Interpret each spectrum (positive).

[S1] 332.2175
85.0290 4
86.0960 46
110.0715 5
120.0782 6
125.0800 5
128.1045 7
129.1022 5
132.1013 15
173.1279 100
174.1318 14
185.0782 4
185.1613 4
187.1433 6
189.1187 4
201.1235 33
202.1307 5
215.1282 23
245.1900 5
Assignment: Ion C15H30N3O5+, likely [M+H]+ of C15H29N3O5; structure open. Estimated probability 0.94. RT = 2.5 min.
Chance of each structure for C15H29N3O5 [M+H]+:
  23% Ser-Leu-Leu, CC(C)CC(NC(=O)C(CC(C)C)NC(=O)C(N)CO)C(=O)O
  9% Ser-Leu-Ile, CCC(C)C(NC(=O)C(CC(C)C)NC(=O)C(N)CO)C(=O)O
  7% Ser-Ile-Leu, CCC(C)C(NC(=O)C(N)CO)C(=O)NC(CC(C)C)C(=O)O
  5% Ser-Ile-Ile, CCC(C)C(NC(=O)C(NC(=O)C(N)CO)C(C)CC)C(=O)O
  56% none of these
Peak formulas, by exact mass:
  m/z 215.1282 C11H19O4+
  m/z 201.1235 C9H17N2O3+
  m/z 187.1433 C9H19N2O2+
  m/z 173.1279 C8H17N2O2+
  m/z 132.1013 C6H14NO2+
  m/z 129.1022 C6H13N2O+
  m/z 110.0715 C5H8N3+
  m/z 86.0960 C5H12N+

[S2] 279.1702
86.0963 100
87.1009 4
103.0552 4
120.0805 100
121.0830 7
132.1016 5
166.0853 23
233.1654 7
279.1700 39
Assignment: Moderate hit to H-Leu-Phe-OH, CC(C)CC(N)C(=O)NC(Cc1ccccc1)C(=O)O; C15H22N2O3 as [M+H]+. The formula is firmer than the structure. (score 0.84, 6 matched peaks). RT = 2.5 min.
Peak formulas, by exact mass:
  m/z 279.1700 precursor
  m/z 166.0853 C9H12NO2+
  m/z 120.0805 C8H10N+
  m/z 86.0963 C5H12N+

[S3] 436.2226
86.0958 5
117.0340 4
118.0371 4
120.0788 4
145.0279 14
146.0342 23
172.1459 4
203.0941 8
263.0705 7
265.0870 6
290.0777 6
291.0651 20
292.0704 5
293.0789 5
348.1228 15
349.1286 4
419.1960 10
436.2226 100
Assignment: Best ion formula, uncertain: C25H30N3O4+. Estimated probability 0.80. RT = 2.5 min.
Chance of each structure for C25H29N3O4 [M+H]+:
  9% Cadabicine, O=C1C=Cc2ccc(O)c(c2)Oc2ccc(cc2)C=CC(=O)NCCCNCCCCN1
  5% NCCCCNCCCNC(=O)C(=C1OC(O)=C(c2ccccc2)C1=O)c1ccccc1 (in silico)
  86% none of these
Peak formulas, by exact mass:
  m/z 436.2226 precursor
  m/z 419.1960 C25H27N2O4+
  m/z 348.1228 C21H18NO4+
  m/z 293.0789 C18H13O4+
  m/z 291.0651 C18H11O4+
  m/z 263.0705 C17H11O3+
  m/z 203.0941 C12H13NO2+•
  m/z 146.0342 C7H4N3O+
  m/z 145.0279 C9H5O2+
  m/z 117.0340 C8H5O+
  m/z 86.0958 C5H12N+

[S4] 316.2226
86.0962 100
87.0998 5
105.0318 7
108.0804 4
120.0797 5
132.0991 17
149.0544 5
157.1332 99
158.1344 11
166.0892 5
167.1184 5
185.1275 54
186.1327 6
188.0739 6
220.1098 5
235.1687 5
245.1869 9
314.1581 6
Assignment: Ion C15H30N3O4+, likely [M+H]+ of C15H29N3O4; structure open. Estimated probability 0.95. RT = 2.5 min.
Chance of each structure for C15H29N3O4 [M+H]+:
  8% Ala-Ile-Ile, CCC(C)C(NC(=O)C(NC(=O)C(C)N)C(C)CC)C(=O)O
  6% Ala-Ile-Leu, CCC(C)C(NC(=O)C(C)N)C(=O)NC(CC(C)C)C(=O)O
  5% Ala-Leu-Ile, CCC(C)C(NC(=O)C(CC(C)C)NC(=O)C(C)N)C(=O)O
  3% Ala-Leu-Leu, CC(C)CC(NC(=O)C(CC(C)C)NC(=O)C(C)N)C(=O)O
  78% none of these
Peak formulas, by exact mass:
  m/z 185.1275 C9H17N2O2+
  m/z 157.1332 C8H17N2O+
  m/z 149.0544 C4H9N2O4+
  m/z 120.0797 C8H10N+
  m/z 86.0962 C5H12N+

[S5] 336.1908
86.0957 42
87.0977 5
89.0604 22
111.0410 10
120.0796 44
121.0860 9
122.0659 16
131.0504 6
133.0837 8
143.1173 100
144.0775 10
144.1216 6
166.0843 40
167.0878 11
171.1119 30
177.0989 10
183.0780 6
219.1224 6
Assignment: Ion C17H26N3O4+, likely [M+H]+ of C17H25N3O4; structure open. Estimated probability 0.94. RT = 2.6 min.
Chance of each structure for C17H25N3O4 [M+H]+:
  30% Gly-Leu-Phe, CC(C)CC(NC(=O)CN)C(=O)NC(Cc1ccccc1)C(=O)O
  7% Gly-Ile-Phe, CCC(C)C(NC(=O)CN)C(=O)NC(Cc1ccccc1)C(=O)O
  63% none of these
Peak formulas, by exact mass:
  m/z 171.1119 C8H15N2O2+
  m/z 143.1173 C7H15N2O+
  m/z 121.0860 C5H13O3+
  m/z 120.0796 C8H10N+
  m/z 86.0957 C5H12N+

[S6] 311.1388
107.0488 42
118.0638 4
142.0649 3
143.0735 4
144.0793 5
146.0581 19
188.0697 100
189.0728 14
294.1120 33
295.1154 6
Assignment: [M+H]+ of C18H18N2O3; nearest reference O=C(O)C(Cc1c[nH]c2ccccc12)NCc1ccccc1O, or a close isomer. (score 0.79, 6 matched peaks). RT = 2.6 min.
Peak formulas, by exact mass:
  m/z 294.1120 C18H16NO3+
  m/z 188.0697 C11H10NO2+
  m/z 118.0638 C8H8N+
  m/z 107.0488 C7H7O+

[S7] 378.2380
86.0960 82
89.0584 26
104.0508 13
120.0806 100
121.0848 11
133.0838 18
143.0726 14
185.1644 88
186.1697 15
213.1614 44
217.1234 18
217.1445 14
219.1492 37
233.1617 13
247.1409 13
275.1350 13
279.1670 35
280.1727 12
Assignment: Ion C20H32N3O4+, likely [M+H]+ of C20H31N3O4; structure open. Estimated probability 0.91. RT = 2.6 min.
Peak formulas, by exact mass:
  m/z 219.1492 C13H19N2O+
  m/z 217.1445 C14H19NO+•
  m/z 185.1644 C10H21N2O+
  m/z 143.0726 C10H9N+•
  m/z 120.0806 C8H10N+
  m/z 86.0960 C5H12N+

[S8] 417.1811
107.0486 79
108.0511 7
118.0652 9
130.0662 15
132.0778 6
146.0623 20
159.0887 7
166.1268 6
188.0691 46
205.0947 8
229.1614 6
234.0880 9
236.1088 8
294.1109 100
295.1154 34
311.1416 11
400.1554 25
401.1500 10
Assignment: Ion C25H25N2O4+, likely [M+H]+ of C25H24N2O4; structure open. Estimated probability 0.93. RT = 2.8 min.
Peak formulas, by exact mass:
  m/z 401.1500 C24H21N2O4+
  m/z 400.1554 C25H22NO4+
  m/z 311.1416 C23H19O+
  m/z 294.1109 C18H16NO3+
  m/z 188.0691 C11H10NO2+
  m/z 118.0652 C8H8N+
  m/z 107.0486 C7H7O+

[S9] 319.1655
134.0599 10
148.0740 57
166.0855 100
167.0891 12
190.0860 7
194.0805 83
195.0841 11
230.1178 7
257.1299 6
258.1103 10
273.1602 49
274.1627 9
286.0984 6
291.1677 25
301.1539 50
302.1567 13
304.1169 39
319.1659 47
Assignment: Ion C17H23N2O4+, likely [M+H]+ of C17H22N2O4; structure open. Estimated probability 0.92. RT = 2.8 min.
Peak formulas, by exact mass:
  m/z 319.1659 precursor
  m/z 301.1539 C17H21N2O3+
  m/z 273.1602 C16H21N2O2+
  m/z 258.1103 C15H16NO3+
  m/z 230.1178 C14H16NO2+
  m/z 194.0805 C10H12NO3+
  m/z 190.0860 C11H12NO2+
  m/z 166.0855 C9H12NO2+
  m/z 134.0599 C8H8NO+

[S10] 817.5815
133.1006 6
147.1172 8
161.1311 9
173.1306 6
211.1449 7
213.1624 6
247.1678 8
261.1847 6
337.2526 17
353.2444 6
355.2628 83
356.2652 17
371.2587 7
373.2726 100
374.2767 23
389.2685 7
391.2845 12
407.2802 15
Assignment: Ion formula C48H81O10+; adduct and structure open. Estimated probability 1.00. RT = 2.9 min.
Chance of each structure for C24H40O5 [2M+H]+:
  30% cholic acid, CC(CCC(=O)O)C1CCC2C3C(O)CC4CC(O)CCC4(C)C3CC(O)C12C
  70% none of these
Peak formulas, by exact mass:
  m/z 407.2802 C24H39O5+
  m/z 391.2845 C24H39O4+
  m/z 389.2685 C24H37O4+
  m/z 373.2726 C24H37O3+
  m/z 371.2587 C24H35O3+
  m/z 355.2628 C24H35O2+
  m/z 337.2526 C24H33O+
  m/z 261.1847 C17H25O2+
  m/z 247.1678 C16H23O2+
  m/z 213.1624 C16H21+
  m/z 161.1311 C12H17+
  m/z 147.1172 C11H15+
  m/z 133.1006 C10H13+

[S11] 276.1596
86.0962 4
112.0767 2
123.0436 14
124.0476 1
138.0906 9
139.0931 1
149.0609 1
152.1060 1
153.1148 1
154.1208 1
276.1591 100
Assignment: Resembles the [M+H]+ spectrum of Piperanine (O=C(C=CCCc1ccc2c(c1)OCO2)N1CCCCC1, m/z 288.1594); the precursor differs by -C. Formula C16H21NO3, [M+H]+. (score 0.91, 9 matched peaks). RT = 3.0 min.
Peak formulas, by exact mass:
  m/z 276.1591 precursor
  m/z 152.1060 C9H14NO+
  m/z 138.0906 C8H12NO+
  m/z 123.0436 C7H7O2+
  m/z 86.0962 C5H12N+

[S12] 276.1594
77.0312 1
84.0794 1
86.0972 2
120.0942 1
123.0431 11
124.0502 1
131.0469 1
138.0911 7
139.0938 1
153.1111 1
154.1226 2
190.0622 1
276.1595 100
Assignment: Ion C16H22NO3+, likely [M+H]+ of C16H21NO3; structure open. Estimated probability 0.97. RT = 3.0 min.
Chance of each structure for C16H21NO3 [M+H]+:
  19% O=C(C=CCCc1ccc(O)c(O)c1)N1CCCCC1 (in silico)
  81% none of these
Peak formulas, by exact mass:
  m/z 276.1595 precursor
  m/z 154.1226 C9H16NO+
  m/z 138.0911 C8H12NO+
  m/z 123.0431 C7H7O2+

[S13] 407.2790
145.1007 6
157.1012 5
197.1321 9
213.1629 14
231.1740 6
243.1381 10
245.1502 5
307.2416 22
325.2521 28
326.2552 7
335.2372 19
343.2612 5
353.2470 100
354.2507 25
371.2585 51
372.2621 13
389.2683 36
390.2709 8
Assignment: Tentative: 3-alpha-7-beta-12-keto (C24H38O5, [M+H]+), C1CC(O)CC2CC(O)C3C(CC(=O)C4(C)C(C(C)CCC(=O)O)CCC34)C12C, or a close isomer. RT = 3.0 min.
Peak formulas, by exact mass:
  m/z 389.2683 C24H37O4+
  m/z 371.2585 C24H35O3+
  m/z 353.2470 C24H33O2+
  m/z 343.2612 C23H35O2+
  m/z 335.2372 C24H31O+
  m/z 325.2521 C23H33O+
  m/z 307.2416 C23H31+
  m/z 231.1740 C16H23O+
  m/z 213.1629 C16H21+
  m/z 197.1321 C15H17+
  m/z 157.1012 C12H13+
  m/z 145.1007 C11H13+

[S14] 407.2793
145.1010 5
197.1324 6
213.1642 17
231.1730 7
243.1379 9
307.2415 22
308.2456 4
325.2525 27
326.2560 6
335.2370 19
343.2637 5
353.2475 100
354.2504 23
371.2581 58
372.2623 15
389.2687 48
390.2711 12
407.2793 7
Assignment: [M+H]+ of C24H38O5. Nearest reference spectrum 3-alpha-7-beta-12-keto, CC(CCC(=O)O)C1CCC2C3C(O)CC4CC(O)CCC4(C)C3CC(=O)C12C; the fit is partial, so an isomer is as likely. RT = 3.0 min.
Peak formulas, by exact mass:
  m/z 407.2793 precursor
  m/z 389.2687 C24H37O4+
  m/z 371.2581 C24H35O3+
  m/z 353.2475 C24H33O2+
  m/z 343.2637 C23H35O2+
  m/z 335.2370 C24H31O+
  m/z 325.2525 C23H33O+
  m/z 307.2415 C23H31+
  m/z 231.1730 C16H23O+
  m/z 213.1642 C16H21+
  m/z 197.1324 C15H17+
  m/z 145.1010 C11H13+

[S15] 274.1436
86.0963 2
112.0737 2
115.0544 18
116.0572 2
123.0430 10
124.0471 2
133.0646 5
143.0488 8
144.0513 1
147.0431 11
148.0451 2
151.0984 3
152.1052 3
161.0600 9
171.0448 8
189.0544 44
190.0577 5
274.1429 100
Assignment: Ion formula C16H20NO3+; adduct and structure open. Estimated probability 1.00. RT = 3.0 min.
Peak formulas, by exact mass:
  m/z 274.1429 precursor
  m/z 189.0544 C11H9O3+
  m/z 161.0600 C10H9O2+
  m/z 147.0431 C9H7O2+
  m/z 143.0488 C10H7O+
  m/z 133.0646 C9H9O+
  m/z 123.0430 C7H7O2+
  m/z 115.0544 C9H7+
  m/z 86.0963 C5H12N+

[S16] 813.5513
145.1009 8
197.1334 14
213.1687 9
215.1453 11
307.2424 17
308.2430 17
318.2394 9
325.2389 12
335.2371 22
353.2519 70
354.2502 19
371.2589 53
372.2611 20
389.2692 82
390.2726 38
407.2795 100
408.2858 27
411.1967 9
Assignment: Ion formula C48H77O10+; adduct and structure open. Estimated probability 1.00. RT = 3.0 min.
Peak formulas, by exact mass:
  m/z 407.2795 C24H39O5+
  m/z 389.2692 C24H37O4+
  m/z 371.2589 C24H35O3+
  m/z 353.2519 C17H37O7+
  m/z 335.2371 C24H31O+
  m/z 307.2424 C23H31+
  m/z 145.1009 C11H13+

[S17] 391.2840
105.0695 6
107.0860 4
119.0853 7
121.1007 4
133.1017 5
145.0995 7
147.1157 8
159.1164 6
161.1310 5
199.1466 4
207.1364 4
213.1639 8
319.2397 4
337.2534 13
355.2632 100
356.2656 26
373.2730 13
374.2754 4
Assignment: Neutral formula C24H40O5 ([M+H-H2O]+); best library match cholic acid, SMILES CC(CCC(=O)O)C1CCC2C3C(O)CC4CC(O)CCC4(C)C3CC(O)C12C. Ambiguous: Muricholic acid (CC(CCC(=O)O)C1CCC2C3C(O)C(O)C4CC(O)CCC4(C)C3CCC12C) fits too. RT = 3.1 min.
Peak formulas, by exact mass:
  m/z 373.2730 C24H37O3+
  m/z 355.2632 C24H35O2+
  m/z 337.2534 C24H33O+
  m/z 319.2397 C24H31+
  m/z 213.1639 C16H21+
  m/z 207.1364 C13H19O2+
  m/z 199.1466 C15H19+
  m/z 161.1310 C12H17+
  m/z 159.1164 C12H15+
  m/z 147.1157 C11H15+
  m/z 133.1017 C10H13+
  m/z 121.1007 C9H13+
  m/z 119.0853 C9H11+
  m/z 107.0860 C8H11+
  m/z 105.0695 C8H9+

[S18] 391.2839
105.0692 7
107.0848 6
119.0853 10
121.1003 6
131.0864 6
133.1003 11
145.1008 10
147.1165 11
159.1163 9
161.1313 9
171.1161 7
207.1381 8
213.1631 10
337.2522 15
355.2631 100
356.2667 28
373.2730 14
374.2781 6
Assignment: Ion formula C24H39O4+; adduct and structure open. Class: Steroids and steroid derivatives. Estimated probability 1.00. RT = 3.1 min.
Peak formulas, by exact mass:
  m/z 373.2730 C24H37O3+
  m/z 355.2631 C24H35O2+
  m/z 337.2522 C24H33O+
  m/z 213.1631 C16H21+
  m/z 207.1381 C13H19O2+
  m/z 171.1161 C13H15+
  m/z 161.1313 C12H17+
  m/z 159.1163 C12H15+
  m/z 147.1165 C11H15+
  m/z 145.1008 C11H13+
  m/z 133.1003 C10H13+
  m/z 121.1003 C9H13+
  m/z 119.0853 C9H11+
  m/z 107.0848 C8H11+
  m/z 105.0692 C8H9+

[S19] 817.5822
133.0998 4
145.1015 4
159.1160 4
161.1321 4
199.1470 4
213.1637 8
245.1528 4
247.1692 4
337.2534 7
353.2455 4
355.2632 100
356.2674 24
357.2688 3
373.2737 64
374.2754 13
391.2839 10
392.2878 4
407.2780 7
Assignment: Ion formula C48H81O10+; adduct and structure open. Estimated probability 1.00. RT = 3.1 min.
Chance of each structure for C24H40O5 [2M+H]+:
  30% cholic acid, CC(CCC(=O)O)C1CCC2C3C(O)CC4CC(O)CCC4(C)C3CC(O)C12C
  70% none of these
Peak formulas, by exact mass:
  m/z 407.2780 C24H39O5+
  m/z 391.2839 C24H39O4+
  m/z 373.2737 C24H37O3+
  m/z 355.2632 C24H35O2+
  m/z 337.2534 C24H33O+
  m/z 213.1637 C16H21+
  m/z 159.1160 C12H15+
  m/z 145.1015 C11H13+

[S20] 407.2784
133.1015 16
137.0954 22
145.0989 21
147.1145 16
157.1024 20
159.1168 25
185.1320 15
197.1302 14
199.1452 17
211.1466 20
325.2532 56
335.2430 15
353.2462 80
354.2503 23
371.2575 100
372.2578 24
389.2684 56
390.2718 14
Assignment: C24H38O5, [M+H]+: 3-alpha-7-beta-12-keto or an isomer (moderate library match). CC(CCC(=O)O)C1CCC2C3C(O)CC4CC(O)CCC4(C)C3CC(=O)C12C. RT = 3.1 min.
Peak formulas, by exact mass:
  m/z 389.2684 C24H37O4+
  m/z 371.2575 C24H35O3+
  m/z 325.2532 C23H33O+
  m/z 211.1466 C16H19+
  m/z 185.1320 C14H17+
  m/z 159.1168 C12H15+
  m/z 133.1015 C10H13+

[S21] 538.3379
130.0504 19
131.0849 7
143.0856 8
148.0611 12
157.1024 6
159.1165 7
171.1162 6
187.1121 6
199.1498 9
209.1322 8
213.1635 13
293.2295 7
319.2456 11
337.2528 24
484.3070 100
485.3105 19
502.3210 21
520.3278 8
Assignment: Tentative: Glu-CA (C29H47NO8, [M+H]+), CC(CCC(=O)NC(CCC(=O)O)C(=O)O)C1CCC2C3C(O)CC4CC(O)CCC4(C)C3CC(O)C12C, or a close isomer. RT = 3.1 min.
Peak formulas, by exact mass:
  m/z 520.3278 C29H46NO7+
  m/z 484.3070 C29H42NO5+
  m/z 319.2456 C17H35O5+
  m/z 213.1635 C16H21+
  m/z 209.1322 C16H17+
  m/z 171.1162 C13H15+
  m/z 159.1165 C12H15+
  m/z 131.0849 C10H11+
  m/z 130.0504 C5H8NO3+

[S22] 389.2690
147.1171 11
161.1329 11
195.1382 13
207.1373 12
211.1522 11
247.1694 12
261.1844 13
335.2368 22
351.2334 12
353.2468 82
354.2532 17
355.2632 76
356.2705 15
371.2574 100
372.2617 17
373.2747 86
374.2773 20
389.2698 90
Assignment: Ion formula C24H37O4+; adduct and structure open. Estimated probability 1.00. RT = 3.1 min.
Peak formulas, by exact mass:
  m/z 389.2698 precursor
  m/z 371.2574 C24H35O3+
  m/z 354.2532 C24H34O2+•
  m/z 353.2468 C24H33O2+
  m/z 335.2368 C24H31O+
  m/z 261.1844 C17H25O2+
  m/z 247.1694 C16H23O2+
  m/z 207.1373 C13H19O2+
  m/z 195.1382 C12H19O2+
  m/z 161.1329 C12H17+
  m/z 147.1171 C11H15+

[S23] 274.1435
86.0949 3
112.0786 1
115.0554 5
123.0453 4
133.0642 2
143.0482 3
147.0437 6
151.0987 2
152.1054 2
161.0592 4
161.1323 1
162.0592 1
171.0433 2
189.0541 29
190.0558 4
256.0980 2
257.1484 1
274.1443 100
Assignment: Ion formula C16H20NO3+; adduct and structure open. Estimated probability 1.00. RT = 3.1 min.
Peak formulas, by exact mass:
  m/z 274.1443 precursor
  m/z 189.0541 C11H9O3+
  m/z 171.0433 C11H7O2+
  m/z 161.1323 C12H17+
  m/z 161.0592 C10H9O2+
  m/z 147.0437 C9H7O2+
  m/z 143.0482 C10H7O+
  m/z 133.0642 C9H9O+

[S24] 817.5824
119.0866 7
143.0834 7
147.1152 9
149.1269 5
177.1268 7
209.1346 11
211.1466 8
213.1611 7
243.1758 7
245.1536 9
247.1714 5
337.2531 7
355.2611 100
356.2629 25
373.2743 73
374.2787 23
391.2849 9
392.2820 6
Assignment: Ion formula C48H81O10+; adduct and structure open. Estimated probability 1.00. RT = 3.2 min.
Chance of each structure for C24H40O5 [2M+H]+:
  30% cholic acid, CC(CCC(=O)O)C1CCC2C3C(O)CC4CC(O)CCC4(C)C3CC(O)C12C
  70% none of these
Peak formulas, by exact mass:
  m/z 391.2849 C24H39O4+
  m/z 373.2743 C24H37O3+
  m/z 355.2611 C24H35O2+
  m/z 337.2531 C24H33O+
  m/z 245.1536 C16H21O2+
  m/z 211.1466 C16H19+
  m/z 177.1268 C12H17O+

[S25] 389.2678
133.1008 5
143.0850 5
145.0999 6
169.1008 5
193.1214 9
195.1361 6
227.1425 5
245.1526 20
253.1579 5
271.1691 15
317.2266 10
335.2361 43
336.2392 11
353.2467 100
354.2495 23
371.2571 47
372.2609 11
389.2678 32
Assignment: Ion formula C24H37O4+; adduct and structure open. Class: Steroids and steroid derivatives. Estimated probability 1.00. RT = 3.2 min.
Peak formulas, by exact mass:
  m/z 389.2678 precursor
  m/z 371.2571 C24H35O3+
  m/z 353.2467 C24H33O2+
  m/z 335.2361 C24H31O+
  m/z 317.2266 C24H29+
  m/z 271.1691 C18H23O2+
  m/z 245.1526 C16H21O2+
  m/z 227.1425 C16H19O+
  m/z 193.1214 C12H17O2+
  m/z 169.1008 C13H13+
  m/z 145.0999 C11H13+
  m/z 143.0850 C11H11+
  m/z 133.1008 C10H13+

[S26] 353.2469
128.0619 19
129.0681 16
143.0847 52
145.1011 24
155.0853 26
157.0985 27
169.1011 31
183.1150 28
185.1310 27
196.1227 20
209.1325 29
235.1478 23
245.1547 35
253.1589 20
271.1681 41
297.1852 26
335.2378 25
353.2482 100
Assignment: Ion formula C24H33O2+; adduct and structure open. Class: Steroids and steroid derivatives. May be an in-source fragment. Estimated probability 1.00. RT = 3.2 min.
Peak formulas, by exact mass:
  m/z 353.2482 precursor
  m/z 335.2378 C24H31O+
  m/z 297.1852 C20H25O2+
  m/z 271.1681 C18H23O2+
  m/z 253.1589 C18H21O+
  m/z 235.1478 C18H19+
  m/z 209.1325 C16H17+
  m/z 185.1310 C14H17+
  m/z 169.1011 C13H13+
  m/z 155.0853 C12H11+
  m/z 145.1011 C11H13+
  m/z 143.0847 C11H11+
  m/z 128.0619 C10H8+•

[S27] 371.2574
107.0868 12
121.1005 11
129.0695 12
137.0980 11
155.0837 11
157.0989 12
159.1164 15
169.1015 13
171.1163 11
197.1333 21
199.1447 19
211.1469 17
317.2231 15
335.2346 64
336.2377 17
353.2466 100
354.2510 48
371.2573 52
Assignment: Ion formula C24H35O3+; adduct and structure open. Estimated probability 1.00. RT = 3.2 min.
Peak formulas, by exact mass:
  m/z 371.2573 precursor
  m/z 353.2466 C24H33O2+
  m/z 335.2346 C24H31O+
  m/z 211.1469 C16H19+
  m/z 171.1163 C13H15+
  m/z 169.1015 C13H13+
  m/z 159.1164 C12H15+
  m/z 129.0695 C10H9+
  m/z 121.1005 C9H13+

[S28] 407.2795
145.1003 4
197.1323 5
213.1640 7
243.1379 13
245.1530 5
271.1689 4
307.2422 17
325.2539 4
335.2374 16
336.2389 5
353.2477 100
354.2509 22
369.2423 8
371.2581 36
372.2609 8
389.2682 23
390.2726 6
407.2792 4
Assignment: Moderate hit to 3-alpha-7-beta-12-keto, CC(CCC(=O)O)C1CCC2C3C(O)CC4CC(O)CCC4(C)C3CC(=O)C12C; C24H38O5 as [M+H]+. The formula is firmer than the structure. Alternative with the same formula: 7-Ketodeoxycholic acid (CC(CCC(=O)O)C1CCC2C3C(=O)CC4CC(O)CCC4(C)C3CC(O)C12C). RT = 3.3 min.
Peak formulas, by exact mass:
  m/z 407.2792 precursor
  m/z 389.2682 C24H37O4+
  m/z 371.2581 C24H35O3+
  m/z 353.2477 C24H33O2+
  m/z 335.2374 C24H31O+
  m/z 307.2422 C23H31+
  m/z 245.1530 C16H21O2+
  m/z 213.1640 C16H21+
  m/z 197.1323 C15H17+
  m/z 145.1003 C11H13+

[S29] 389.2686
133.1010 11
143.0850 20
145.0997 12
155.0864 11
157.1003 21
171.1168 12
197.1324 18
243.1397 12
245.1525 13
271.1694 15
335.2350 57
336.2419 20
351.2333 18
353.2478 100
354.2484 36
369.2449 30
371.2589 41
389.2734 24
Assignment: Ion formula C24H37O4+; adduct and structure open. Estimated probability 1.00. RT = 3.3 min.
Peak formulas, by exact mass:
  m/z 371.2589 C24H35O3+
  m/z 353.2478 C24H33O2+
  m/z 336.2419 C24H32O+•
  m/z 335.2350 C24H31O+
  m/z 271.1694 C18H23O2+
  m/z 245.1525 C16H21O2+
  m/z 197.1324 C15H17+
  m/z 171.1168 C13H15+
  m/z 157.1003 C12H13+
  m/z 143.0850 C11H11+
  m/z 133.1010 C10H13+

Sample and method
Sample origin: Homo sapiens
Acquired on: maXis
Method: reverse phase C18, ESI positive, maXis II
Material: feces
Extract: methanol-water (1:1)
Clinical group: liver cirrhosis
Title: twin study
